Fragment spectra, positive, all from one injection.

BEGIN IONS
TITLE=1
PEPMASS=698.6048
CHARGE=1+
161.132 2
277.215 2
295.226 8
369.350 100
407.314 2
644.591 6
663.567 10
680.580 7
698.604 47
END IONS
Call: Likely formula C45H76O4 ([M+NH4]+, ion C45H80NO4+). RT 8.5 min.
Peak formulas, by exact mass: 698.604: C45H80NO4+ precursor; 663.567: C45H75O3+ (H2O + NH3 lost); 369.350: C27H45+; 295.226: C18H31O3+

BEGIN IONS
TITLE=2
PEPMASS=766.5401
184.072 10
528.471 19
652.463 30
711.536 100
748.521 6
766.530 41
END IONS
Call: Unassigned. RT 5.6 min.

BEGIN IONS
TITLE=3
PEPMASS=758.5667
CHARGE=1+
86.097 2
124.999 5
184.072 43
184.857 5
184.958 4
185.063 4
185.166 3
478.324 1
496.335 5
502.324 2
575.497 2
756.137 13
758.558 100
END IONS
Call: PC 34:2, C42H80NO8P, [M+H]+; phosphatidylcholine by its class-specific fragments. Sum composition; the individual chains are not resolved. RT 6.5 min.
Peak formulas, by exact mass: 184.072: C5H15NO4P+; 124.999: C2H6O4P+

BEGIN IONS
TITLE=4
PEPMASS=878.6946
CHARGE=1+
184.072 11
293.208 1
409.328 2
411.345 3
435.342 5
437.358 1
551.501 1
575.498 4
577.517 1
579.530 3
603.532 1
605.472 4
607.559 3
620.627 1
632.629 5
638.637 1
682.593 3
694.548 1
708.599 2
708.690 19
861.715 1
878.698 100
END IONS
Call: ether phosphatidylcholine; PC O-44:5; C52H96NO7P; [M+H]+. RT 8.9 min.
Peak formulas, by exact mass: 878.698: C52H97NO7P+ precursor; 632.629: C42H82NO2+; 577.517: C37H69O4+; 551.501: C35H67O4+; 411.345: C25H47O4+; 409.328: C25H45O4+; 184.072: C5H15NO4P+

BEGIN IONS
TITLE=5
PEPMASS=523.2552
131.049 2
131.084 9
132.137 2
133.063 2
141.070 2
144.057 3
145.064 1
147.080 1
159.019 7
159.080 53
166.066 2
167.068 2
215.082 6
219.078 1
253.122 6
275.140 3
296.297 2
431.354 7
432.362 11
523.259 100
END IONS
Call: Unknown. RT 5.4 min.

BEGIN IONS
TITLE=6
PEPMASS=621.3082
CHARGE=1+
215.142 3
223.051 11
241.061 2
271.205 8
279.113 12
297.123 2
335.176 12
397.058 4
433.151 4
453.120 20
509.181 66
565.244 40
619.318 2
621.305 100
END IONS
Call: Likely formula C33H50O7P2 ([M+H]+, ion C33H51O7P2+). RT 4.8 min.
Peak formulas, by exact mass: 621.305: C33H51O7P2+ precursor; 565.244: C29H43O7P2+ (C4H8 lost); 509.181: C25H35O7P2+ (C8H16 lost); 453.120: C21H27O7P2+ (C12H24 lost); 433.151: C19H31O7P2+ (C14H20 lost); 397.058: C17H19O7P2+; 335.176: C19H28O3P+; 279.113: C15H20O3P+; 271.205: C19H27O+; 223.051: C11H12O3P+; 215.142: C15H19O+
Structure candidates for C33H50O7P2 [M+H]+, most likely first: CC(C)(C)c1ccc(OP2OCC3(CO2)COP(=O)(Oc2ccc(C(C)(C)C)cc2C(C)(C)C)OC3)c(C(C)(C)C)c1 (30%); CC(C)(C)c1ccc(OP2(=O)OCC3(CO2)COP(=O)(c2ccc(C(C)(C)C)cc2C(C)(C)C)OC3)c(C(C)(C)C)c1 (in silico) (4%); other (66%)

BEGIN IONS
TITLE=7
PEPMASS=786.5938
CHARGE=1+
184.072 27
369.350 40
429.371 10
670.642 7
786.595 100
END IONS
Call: PC 36:2, C44H84NO8P, [M+H]+; phosphatidylcholine by its class-specific fragments. Only the total of carbons and double bonds is known. RT 11.4 min.
Peak formulas, by exact mass: 786.595: C44H85NO8P+ precursor; 429.371: C29H49O2+; 369.350: C27H45+; 184.072: C5H15NO4P+

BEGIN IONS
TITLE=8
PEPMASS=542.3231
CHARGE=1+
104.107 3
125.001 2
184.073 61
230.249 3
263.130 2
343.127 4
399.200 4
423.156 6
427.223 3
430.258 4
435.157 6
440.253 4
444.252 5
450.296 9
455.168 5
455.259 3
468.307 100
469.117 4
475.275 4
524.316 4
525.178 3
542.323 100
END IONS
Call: [M+H]+ of LPC 20:5, C28H48NO7P (rule-based lipid annotation). RT 1.0 min.
Peak formulas, by exact mass: 542.323: C28H49NO7P+ precursor; 450.296: C22H45NO6P+ (C6H4O lost); 440.253: C23H39NO5P+ (C5H10O2 lost); 184.073: C5H15NO4P+

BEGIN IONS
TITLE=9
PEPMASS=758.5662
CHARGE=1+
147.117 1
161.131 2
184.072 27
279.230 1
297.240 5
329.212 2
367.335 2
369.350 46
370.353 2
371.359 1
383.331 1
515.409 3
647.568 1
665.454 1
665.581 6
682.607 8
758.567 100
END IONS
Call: Lipid: PC 34:2 (C42H80NO8P, [M+H]+). Sum composition; the individual chains are not resolved. RT 9.7 min.
Peak formulas, by exact mass: 758.567: C42H81NO8P+ precursor; 369.350: C27H45+; 367.335: C27H43+; 297.240: C18H33O3+; 184.072: C5H15NO4P+

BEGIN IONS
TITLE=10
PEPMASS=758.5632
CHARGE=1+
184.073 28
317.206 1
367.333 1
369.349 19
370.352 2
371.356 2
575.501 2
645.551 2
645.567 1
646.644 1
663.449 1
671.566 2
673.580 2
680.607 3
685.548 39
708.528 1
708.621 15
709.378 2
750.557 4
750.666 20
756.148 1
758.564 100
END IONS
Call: Lipid: PC 34:2 (C42H80NO8P, [M+H]+). RT 9.1 min.
Peak formulas, by exact mass: 758.564: C42H81NO8P+ precursor; 685.548: C40H78O6P+ (C2H3NO2 lost); 575.501: C37H67O4+ (C5H14NO4P lost); 369.349: C27H45+; 184.073: C5H15NO4P+

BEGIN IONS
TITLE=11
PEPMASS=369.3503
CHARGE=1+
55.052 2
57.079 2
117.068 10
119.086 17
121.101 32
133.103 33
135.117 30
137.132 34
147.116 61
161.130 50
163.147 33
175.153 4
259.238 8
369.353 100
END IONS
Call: The ion is C27H45+. May be an in-source fragment. RT 8.5 min.
Peak formulas, by exact mass: 369.353: C27H45+ precursor; 163.147: C12H19+; 147.116: C11H15+; 137.132: C10H17+; 135.117: C10H15+; 121.101: C9H13+; 119.086: C9H11+

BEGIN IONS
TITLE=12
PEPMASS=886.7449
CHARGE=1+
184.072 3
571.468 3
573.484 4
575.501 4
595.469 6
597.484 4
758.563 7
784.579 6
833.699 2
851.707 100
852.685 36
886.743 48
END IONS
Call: Best ion formula, uncertain: C55H100NO7+. RT 8.8 min.
Peak formulas, by exact mass: 886.743: C55H100NO7+ precursor; 851.707: C55H95O6+ (H2O + NH3 lost); 597.484: C39H65O4+; 575.501: C37H67O4+; 573.484: C37H65O4+

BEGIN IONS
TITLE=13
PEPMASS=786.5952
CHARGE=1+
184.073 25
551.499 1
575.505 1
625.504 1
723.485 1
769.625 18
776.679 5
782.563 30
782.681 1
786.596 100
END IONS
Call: Level 3: PC 36:2 | C44H84NO8P | [M+H]+. RT 9.7 min.
Peak formulas, by exact mass: 786.596: C44H85NO8P+ precursor; 184.073: C5H15NO4P+

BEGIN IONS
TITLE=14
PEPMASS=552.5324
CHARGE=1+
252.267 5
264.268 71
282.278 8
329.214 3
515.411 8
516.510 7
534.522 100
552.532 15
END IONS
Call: Fragments are those of a ceramide. Mass fits Cer 18:1;O2/17:0, C35H69NO3, as [M+H]+. RT 7.3 min.
Peak formulas, by exact mass: 552.532: C35H70NO3+ precursor; 534.522: C35H68NO2+ (H2O lost); 516.510: C35H66NO+ (2 H2O lost); 282.278: C18H36NO+; 264.268: C18H34N+; 252.267: C17H34N+

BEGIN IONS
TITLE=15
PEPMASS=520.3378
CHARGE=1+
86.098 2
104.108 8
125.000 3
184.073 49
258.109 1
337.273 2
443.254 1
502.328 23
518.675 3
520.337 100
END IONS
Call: Level 3: LPC 18:2 | C26H50NO7P | [M+H]+. Double-bond position and branching are not determined. RT 1.4 min.
Peak formulas, by exact mass: 520.337: C26H51NO7P+ precursor; 502.328: C26H49NO6P+ (H2O lost); 337.273: C21H37O3+ (C5H14NO4P lost); 184.073: C5H15NO4P+; 125.000: C2H6O4P+

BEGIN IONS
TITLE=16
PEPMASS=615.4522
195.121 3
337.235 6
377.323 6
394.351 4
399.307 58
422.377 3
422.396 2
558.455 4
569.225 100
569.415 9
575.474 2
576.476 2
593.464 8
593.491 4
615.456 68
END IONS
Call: No confident match or formula. RT 2.2 min.

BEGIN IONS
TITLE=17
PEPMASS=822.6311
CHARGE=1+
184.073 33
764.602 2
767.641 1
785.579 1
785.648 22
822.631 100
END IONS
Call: Level 3: PC O-40:5 | C48H88NO7P | [M+H]+. Only the total of carbons and double bonds is known. RT 7.4 min.
Peak formulas, by exact mass: 822.631: C48H89NO7P+ precursor; 184.073: C5H15NO4P+

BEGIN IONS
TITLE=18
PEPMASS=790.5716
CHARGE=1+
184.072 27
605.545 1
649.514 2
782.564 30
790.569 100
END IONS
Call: ether phosphatidylcholine; PC O-38:7; C46H80NO7P; [M+H]+. Only the total of carbons and double bonds is known. RT 6.6 min.
Peak formulas, by exact mass: 790.569: C46H81NO7P+ precursor; 184.072: C5H15NO4P+

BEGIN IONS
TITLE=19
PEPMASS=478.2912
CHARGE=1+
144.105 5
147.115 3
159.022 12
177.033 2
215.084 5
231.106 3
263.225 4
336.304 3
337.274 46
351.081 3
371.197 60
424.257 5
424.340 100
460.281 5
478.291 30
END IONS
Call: Lipid: LPE 18:2 (C23H44NO7P, [M+H]+). RT 1.3 min.
Peak formulas, by exact mass: 478.291: C23H45NO7P+ precursor; 460.281: C23H43NO6P+ (H2O lost); 337.274: C21H37O3+ (C2H8NO4P lost); 215.084: C10H16O3P+

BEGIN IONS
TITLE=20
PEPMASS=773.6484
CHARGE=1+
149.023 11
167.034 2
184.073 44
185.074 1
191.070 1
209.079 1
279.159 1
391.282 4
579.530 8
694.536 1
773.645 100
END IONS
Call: sphingomyelin; SM 39:1;O2; C44H89N2O6P; [M+H]+. Sum composition; the individual chains are not resolved. RT 7.9 min.
Peak formulas, by exact mass: 773.645: C44H90N2O6P+ precursor; 184.073: C5H15NO4P+; 149.023: C8H5O3+

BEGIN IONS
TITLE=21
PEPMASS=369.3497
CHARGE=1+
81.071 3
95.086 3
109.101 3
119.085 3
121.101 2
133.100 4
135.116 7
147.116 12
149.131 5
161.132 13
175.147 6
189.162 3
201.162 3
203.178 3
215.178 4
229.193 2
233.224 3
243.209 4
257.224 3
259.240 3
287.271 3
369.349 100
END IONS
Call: The ion is C27H45+. RT 11.1 min.
Peak formulas, by exact mass: 369.349: C27H45+ precursor; 259.240: C19H31+ (C8H14 lost); 257.224: C19H29+ (C8H16 lost); 243.209: C18H27+ (C9H18 lost); 215.178: C16H23+ (C11H22 lost); 203.178: C15H23+ (C12H22 lost); 201.162: C15H21+ (C12H24 lost); 189.162: C14H21+ (C13H24 lost); 175.147: C13H19+ (C14H26 lost); 161.132: C12H17+; 149.131: C11H17+; 147.116: C11H15+; 135.116: C10H15+; 133.100: C10H13+; 121.101: C9H13+; 119.085: C9H11+; 109.101: C8H13+; 95.086: C7H11+

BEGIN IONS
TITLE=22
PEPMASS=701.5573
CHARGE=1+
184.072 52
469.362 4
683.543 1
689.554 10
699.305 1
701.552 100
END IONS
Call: SM 34:2;O2, C39H77N2O6P, [M+H]+; sphingomyelin by its class-specific fragments. Sum composition; the individual chains are not resolved. RT 5.5 min.
Peak formulas, by exact mass: 701.552: C39H78N2O6P+ precursor; 184.072: C5H15NO4P+

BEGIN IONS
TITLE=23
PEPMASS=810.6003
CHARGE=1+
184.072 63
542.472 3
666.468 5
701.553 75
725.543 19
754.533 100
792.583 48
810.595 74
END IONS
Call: Level 3: PC 38:4 | C46H84NO8P | [M+H]+. Sum composition; the individual chains are not resolved. RT 5.5 min.
Peak formulas, by exact mass: 810.595: C46H85NO8P+ precursor; 754.533: C42H77NO8P+ (C4H8 lost); 725.543: C42H78O7P+ (C4H7NO lost); 184.072: C5H15NO4P+

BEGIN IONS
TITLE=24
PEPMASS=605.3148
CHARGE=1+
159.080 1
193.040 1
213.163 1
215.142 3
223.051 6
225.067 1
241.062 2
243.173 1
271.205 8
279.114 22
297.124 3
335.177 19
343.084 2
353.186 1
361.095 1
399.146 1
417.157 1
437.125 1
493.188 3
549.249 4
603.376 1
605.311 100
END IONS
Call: [M+H]+, C33H50O6P2, CC(C)(C)c1ccc(OP2OCC3(CO2)COP(Oc2ccc(C(C)(C)C)cc2C(C)(C)C)OC3)c(C(C)(C)C)c1, Bis (2,4-di-tert-butylphenyl) pentaerythritol diphosphite [level 2] No standard was run, so an isomer is possible. RT 7.3 min.
Peak formulas, by exact mass: 605.311: C33H51O6P2+ precursor; 335.177: C19H28O3P+; 279.114: C15H20O3P+; 271.205: C19H27O+; 243.173: C17H23O+; 223.051: C11H12O3P+; 215.142: C15H19O+; 213.163: C16H21+; 159.080: C11H11O+

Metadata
Sample origin: Homo sapiens
Study design: Human plasma lipidomics after dietary interventions: a saturated versus monounsaturated fat diet for 4 weeks, or overfeeding for 2 weeks. Runs are mostly individual plasma samples plus reference pooled samples.
Material: plasma
Data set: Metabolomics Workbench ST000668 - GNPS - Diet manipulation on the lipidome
